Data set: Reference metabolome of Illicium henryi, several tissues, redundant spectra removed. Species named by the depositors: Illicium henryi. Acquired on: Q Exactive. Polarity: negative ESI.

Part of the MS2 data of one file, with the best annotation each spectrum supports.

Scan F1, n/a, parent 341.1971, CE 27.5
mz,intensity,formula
59.014,100,C2H3O2-
73.030,2,
Identity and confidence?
Composition C18H29O6-; not identified further. (p = 0.98).
Possible structures for C17H28O4 [M+HCOO]- (probability): 30% tanacetol B, C=C1CC(OC(C)=O)C=C(C)CCC(C(C)(C)O)CC1O; 11% C=C1CCC=C(COC(C)=O)CCC(C(C)C)C(O)C1O; 59% not listed

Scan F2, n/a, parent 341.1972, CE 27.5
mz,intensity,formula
59.014,100,C2H3O2-
What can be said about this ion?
Composition C18H29O6-; not identified further. (p = 0.93).
Possible structures for C17H28O4 [M+HCOO]- (probability): 30% tanacetol B, C=C1CC(OC(C)=O)C=C(C)CCC(C(C)(C)O)CC1O; 7% C=C1CCC=C(COC(C)=O)CCC(C(C)C)C(O)C1O; 63% not listed

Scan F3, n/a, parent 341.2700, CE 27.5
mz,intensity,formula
341.270,100,C20H37O4- (precursor)
279.270,87,C19H35O- loss of CH2O3
323.260,25,C20H35O3- loss of H2O
59.014,3,
297.281,2,
Identity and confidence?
Ion C20H37O4-, likely [M-H]- of C20H38O4; structure open. Likely class: Fatty Acyls. (p = 0.99).
Possible structures for C20H38O4 [M-H]- (probability): 29% Eicosanedioic acid, O=C(O)CCCCCCCCCCCCCCCCCCC(=O)O; 8% 2,6,10,14-tetramethylhexadecanedioic acid, CC(CCCC(C)CCCC(C)C(=O)O)CCCC(C)CC(=O)O; 63% not listed

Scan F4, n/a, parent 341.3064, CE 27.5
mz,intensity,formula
341.307,100,C21H41O3- (precursor)
281.285,35,C19H37O- loss of C2H4O2
71.050,24,C4H7O-
323.295,13,
267.270,4,C18H35O- loss of C3H6O2
92.107,3,
318.882,2,
59.014,2,C2H3O2-
175.081,2,
189.108,2,
What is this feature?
Composition C21H41O3-; not identified further. (p = 1.00)

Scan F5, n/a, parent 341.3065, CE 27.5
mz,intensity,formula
341.306,100,C21H41O3- (precursor)
59.014,5,C2H3O2-
295.301,5,C20H39O- loss of CH2O2
116.929,1,
293.168,1,
70.984,1,
135.972,1,
Best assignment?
Composition C21H41O3-; not identified further. (p = 1.00)

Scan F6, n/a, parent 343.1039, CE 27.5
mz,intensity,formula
197.046,100,C9H9O5-
59.014,59,C2H3O2-
123.009,53,
138.032,52,C7H6O3-•
182.022,47,C8H6O5-•
153.056,31,C8H9O3-
122.037,25,C7H6O2-•
166.998,13,
343.104,12,C15H19O9- (precursor)
71.014,10,C3H3O2-
Annotation?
Ion C15H19O9-, likely [M-H]- of C15H20O9; structure open. (p = 0.97)

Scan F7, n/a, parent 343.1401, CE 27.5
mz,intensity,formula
59.014,100,C2H3O2-
89.025,4,
71.014,3,
What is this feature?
Ion C16H23O8-, likely [M-H]- of C16H24O8; structure open. (p = 0.91)

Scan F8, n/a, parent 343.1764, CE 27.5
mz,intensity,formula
59.014,100,C2H3O2-
283.155,3,
What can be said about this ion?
Composition C17H27O7-; not identified further. (p = 0.99)

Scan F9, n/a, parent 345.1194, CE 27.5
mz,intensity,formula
137.061,100,C8H9O2-
59.014,49,C2H3O2-
92.108,15,
71.014,10,C3H3O2-
161.045,8,C6H9O5-
141.937,6,
244.823,6,
What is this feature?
Composition C15H21O9-; not identified further. (p = 0.98).
Possible structures for C14H20O7 [M+HCOO]- (probability): 12% COCc1ccc(OC2OC(CO)C(O)C(O)C2O)cc1; 7% OCCc1ccc(OC2OC(CO)C(O)C(O)C2O)cc1; 81% not listed

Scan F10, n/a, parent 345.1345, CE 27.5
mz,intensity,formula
95.050,100,C6H7O-
147.045,63,C9H7O2-
197.082,29,C10H13O4-
59.014,19,C2H3O2-
69.035,11,C4H5O-
135.082,8,C9H11O-
57.035,5,C3H5O-
93.035,3,
80.027,3,
83.050,3,
What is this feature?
Composition C19H21O6-; not identified further. (p = 0.99)

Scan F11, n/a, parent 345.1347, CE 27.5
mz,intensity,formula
95.050,100,C6H7O-
147.045,93,C9H7O2-
59.014,78,C2H3O2-
197.082,76,C10H13O4-
57.035,16,C3H5O-
121.029,10,C7H5O2-
153.092,8,C9H13O2-
83.050,7,C5H7O-
213.092,7,C14H13O2-
93.035,6,C6H5O-
Which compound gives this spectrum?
Composition C19H21O6-; not identified further. (p = 0.99)

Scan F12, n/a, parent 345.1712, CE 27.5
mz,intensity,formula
59.014,100,C2H3O2-
345.172,23,C20H25O5- (precursor)
301.181,16,C19H25O3- loss of CO2
123.082,14,C8H11O-
151.077,13,C9H11O2-
149.097,9,C10H13O-
81.035,7,C5H5O-
177.092,4,C11H13O2-
283.170,4,C19H23O2- loss of CH2O3
121.066,4,C8H9O-
What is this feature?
Ion C20H25O5-, likely [M-H]- of C20H26O5; structure open. (p = 0.98)

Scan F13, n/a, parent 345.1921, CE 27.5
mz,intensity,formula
59.014,100,C2H3O2-
83.050,6,C5H7O-
73.029,3,
87.045,2,
What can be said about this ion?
Composition C17H29O7-; not identified further. (p = 0.93)

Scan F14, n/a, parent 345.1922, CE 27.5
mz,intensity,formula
59.014,100,C2H3O2-
73.029,9,C3H5O2-
83.051,4,C5H7O-
Identity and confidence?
Composition C17H29O7-; not identified further. (p = 0.93)

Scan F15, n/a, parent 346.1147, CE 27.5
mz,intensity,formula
166.051,100,C8H8NO3-
112.040,77,C5H6NO2-
184.062,67,C8H10NO4-
124.040,46,C6H6NO2-
59.014,35,C2H3O2-
182.082,20,C9H12NO3-
226.072,19,C10H12NO5-
71.014,16,C3H3O2-
346.115,16,C14H20NO9- (precursor)
140.072,12,C7H10NO2-
What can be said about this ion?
Composition C14H20NO9-; not identified further. (p = 1.00)

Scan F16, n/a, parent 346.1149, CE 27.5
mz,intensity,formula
184.062,100,C8H10NO4-
166.051,89,C8H8NO3-
112.040,80,C5H6NO2-
124.040,64,C6H6NO2-
59.014,43,C2H3O2-
226.072,26,C10H12NO5-
71.014,18,C3H3O2-
140.072,17,C7H10NO2-
113.024,10,C5H5O3-
73.029,10,C3H5O2-
Best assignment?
Ion C14H20NO9-, likely [M-H]- of C14H21NO9; structure open. (p = 0.99)

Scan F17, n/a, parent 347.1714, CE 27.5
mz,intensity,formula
59.014,100,C2H3O2-
89.024,40,C3H5O3-
71.014,36,C3H3O2-
101.024,17,C4H5O3-
113.024,14,C5H5O3-
119.035,14,C4H7O4-
85.030,10,C4H5O2-
287.186,9,
167.108,8,C10H15O2-
347.173,6,C16H27O8- (precursor)
Which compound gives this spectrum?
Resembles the [M-H]- spectrum of a known compound (CC1=C(COC2OC(CO)C(O)C(O)C2O)C(C(CO)C(=O)O)CC1, m/z 361.1504); the precursor differs by +H2 -O. Likely C16H28O8, observed as [M-H]-. Suggests a carbonyl reduced to CH2.

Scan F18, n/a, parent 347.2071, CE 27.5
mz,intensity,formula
59.014,100,C2H3O2-
287.187,9,C15H27O5- loss of C2H4O2
61.988,6,
What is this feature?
Composition C17H31O7-; not identified further. (p = 0.96)

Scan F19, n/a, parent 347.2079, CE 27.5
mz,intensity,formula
59.014,100,C2H3O2-
287.187,13,C15H27O5- loss of C2H4O2
123.082,7,C8H11O-
193.123,6,
73.030,3,
83.050,2,
Which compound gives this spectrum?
Composition C17H31O7-; not identified further. (p = 0.96)

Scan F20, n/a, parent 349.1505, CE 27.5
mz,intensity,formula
217.108,100,C10H17O5-
349.151,86,C15H25O9- (precursor)
155.108,62,C9H15O2-
171.103,50,C9H15O3-
59.014,26,C2H3O2-
71.014,12,C3H3O2-
199.098,11,C10H15O4-
89.024,9,C3H5O3-
61.988,7,
213.114,7,C11H17O4-
Which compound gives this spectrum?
Composition C15H25O9-; not identified further. (p = 1.00)

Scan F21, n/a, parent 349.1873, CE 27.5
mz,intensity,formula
59.014,100,C2H3O2-
71.014,53,C3H3O2-
349.187,47,C16H29O8- (precursor)
89.024,46,C3H5O3-
101.024,26,C4H5O3-
113.024,19,C5H5O3-
85.030,15,C4H5O2-
119.035,15,C4H7O4-
121.029,10,
73.029,9,C3H5O2-
Which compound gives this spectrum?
Level 3: related to the [M-H]- ion of 2-(6-hydroxy-2,6-dimethylocta-2,7-dienoxy)-6-(hydroxymethyl)oxane-3,4,5-triol, C=CC(C)(O)CCC=C(C)COC1OC(CO)C(O)C(O)C1O, with +H2O (+18.0106 Da). Ion formula C16H29O8-. Suggests water added: a hydrated form, or a less dehydrated ion of the same compound.

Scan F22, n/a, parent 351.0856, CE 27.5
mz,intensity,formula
153.056,100,C8H9O3-
59.014,90,C2H3O2-
123.045,70,C7H7O2-
315.109,20,C14H19O8- loss of HCl
351.091,20,
71.014,5,C3H3O2-
291.145,5,
133.030,4,C8H5O2-
61.010,4,
96.960,4,
Identity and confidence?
Ion C14H20ClO8-, likely [M+Cl]- of C14H20O8; structure open. (p = 0.97).
Possible structures for C14H20O8 [M+Cl]- (probability): 19% 2-Hydroxy-4-(2-hydroxyethyl)phenyl-beta-D-glucopyranoside, OCCc1ccc(OC2OC(CO)C(O)C(O)C2O)c(O)c1; 6% Cimidahurinine, OCCc1ccc(O)c(OC2OC(CO)C(O)C(O)C2O)c1; 6% Hydroxytyrosol 1-O-glucoside, OCC1OC(OCCc2ccc(O)c(O)c2)C(O)C(O)C1O; 3% OCCc1ccc(OC2C(O)OC(CO)C(O)C2O)c(O)c1; 3% Grevilloside G, OCCc1cc(O)cc(OC2OC(CO)C(O)C(O)C2O)c1; 63% not listed

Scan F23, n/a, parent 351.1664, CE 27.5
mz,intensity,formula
59.014,100,C2H3O2-
291.145,6,C13H23O7- loss of C2H4O2
71.014,5,C3H3O2-
351.164,4,C15H27O9- (precursor)
219.124,3,
101.024,3,
96.960,3,
61.010,2,
85.030,2,
161.045,2,
Identity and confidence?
Composition C15H27O9-; not identified further. (p = 0.96)

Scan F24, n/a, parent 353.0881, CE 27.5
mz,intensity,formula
191.056,100,C7H11O6-
85.030,12,C4H5O2-
93.035,4,C6H5O-
127.040,3,C6H7O3-
87.009,2,C3H3O3-
161.025,2,C9H5O3-
173.046,2,C7H9O5-
Which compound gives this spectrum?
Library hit: Chlorogenic Acid; C16H18O9; [M-H]-; O=C(C=Cc1ccc(O)c(O)c1)OC1CC(O)(C(=O)O)CC(O)C1O. Ambiguous: 1-Caffeoylquinic acid (O=C(C=Cc1ccc(O)c(O)c1)OC1(C(=O)O)CC(O)C(O)C(O)C1) fits too.

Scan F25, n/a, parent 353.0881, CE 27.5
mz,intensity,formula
191.056,100,C7H11O6-
85.029,10,C4H5O2-
93.035,5,C6H5O-
135.045,4,C8H7O2-
173.046,3,
127.040,3,C6H7O3-
87.009,2,C3H3O3-
What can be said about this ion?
C16H18O9, seen as [M-H]-. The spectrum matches Chlorogenic Acid, O=C(C=Cc1ccc(O)c(O)c1)OC1CC(O)(C(=O)O)CC(O)C1O (MSI level 2). The spectrum does not separate it from 1-Caffeoylquinic acid (O=C(C=Cc1ccc(O)c(O)c1)OC1(C(=O)O)CC(O)C(O)C(O)C1).

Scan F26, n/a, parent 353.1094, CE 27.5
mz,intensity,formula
173.046,100,C7H9O5-
93.035,85,C6H5O-
73.029,39,C3H5O2-
111.045,32,C6H7O2-
137.024,26,C7H5O3-
59.014,26,C2H3O2-
89.024,26,C3H5O3-
71.014,23,C3H3O2-
155.035,16,C7H7O4-
83.050,15,C5H7O-
Annotation?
Ion C13H21O11-, likely [M-H]- of C13H22O11; structure open. (p = 0.99).
Possible structures for C13H22O11 [M-H]- (probability): 8% O=C(O)C1(O)CC(O)C(OC2OC(CO)C(O)C(O)C2O)C(O)C1 (in silico); 5% O=C(O)C1(OC2OC(CO)C(O)C(O)C2O)CC(O)C(O)C(O)C1 (in silico); 3% O=C(O)C1(O)CC(O)C(O)C(OC2OC(CO)C(O)C(O)C2O)C1 (in silico); 84% not listed

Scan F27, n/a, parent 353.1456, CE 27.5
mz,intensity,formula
221.103,100,C9H17O6-
353.146,89,C14H25O10- (precursor)
101.024,69,C4H5O3-
59.014,61,C2H3O2-
71.014,60,C3H3O2-
191.056,54,C7H11O6-
85.029,45,C4H5O2-
72.993,44,C2HO3-
135.045,44,C8H7O2-
73.029,38,C3H5O2-
Best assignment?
Ion C14H25O10-, likely [M-H]- of C14H26O10; structure open. (p = 0.98).
Possible structures for C14H26O10 [M-H]- (probability): 46% CCCOC1OC(CO)C(O)C(O)C1OC1OCC(O)C(O)C1O; 15% CC(C)OC1OC(COC2OCC(O)(CO)C2O)C(O)C(O)C1O; 39% not listed

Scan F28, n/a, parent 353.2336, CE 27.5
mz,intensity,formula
139.113,100,C9H15O-
137.097,30,C9H13O-
353.234,14,C20H33O5- (precursor)
201.113,11,C10H17O4-
59.014,6,C2H3O2-
123.082,5,C8H11O-
94.043,2,
What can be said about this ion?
Ion C20H33O5-, likely [M-H]- of C20H34O5; structure open. (p = 0.71)

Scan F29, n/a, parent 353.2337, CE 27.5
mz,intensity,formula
139.113,100,C9H15O-
137.097,40,C9H13O-
353.234,30,C20H33O5- (precursor)
97.066,12,C6H9O-
201.114,11,C10H17O4-
59.014,9,C2H3O2-
121.030,8,C7H5O2-
94.043,5,
157.123,5,C9H17O2-
167.108,3,
What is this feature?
Ion C20H33O5-, likely [M-H]- of C20H34O5; structure open. (p = 0.71)

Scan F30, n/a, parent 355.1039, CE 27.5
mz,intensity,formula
191.056,100,C7H11O6-
173.045,75,C7H9O5-
93.035,67,C6H5O-
121.030,62,C7H5O2-
355.105,38,C16H19O9- (precursor)
59.014,34,C2H3O2-
295.140,25,
71.014,23,C3H3O2-
133.030,20,C8H5O2-
96.960,16,
What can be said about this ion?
Ion C16H19O9-, likely [M-H]- of C16H20O9; structure open. Likely class: Organooxygen compounds. (p = 0.96).
Possible structures for C16H20O9 [M-H]- (probability): 15% O=C(CCc1ccc(O)c(O)c1)OC1CC(O)(C(=O)O)CC(O)C1O; 9% O=C(CC(O)c1ccc(O)cc1)OC1CC(O)(C(=O)O)CC(O)C1O (in silico); 76% not listed
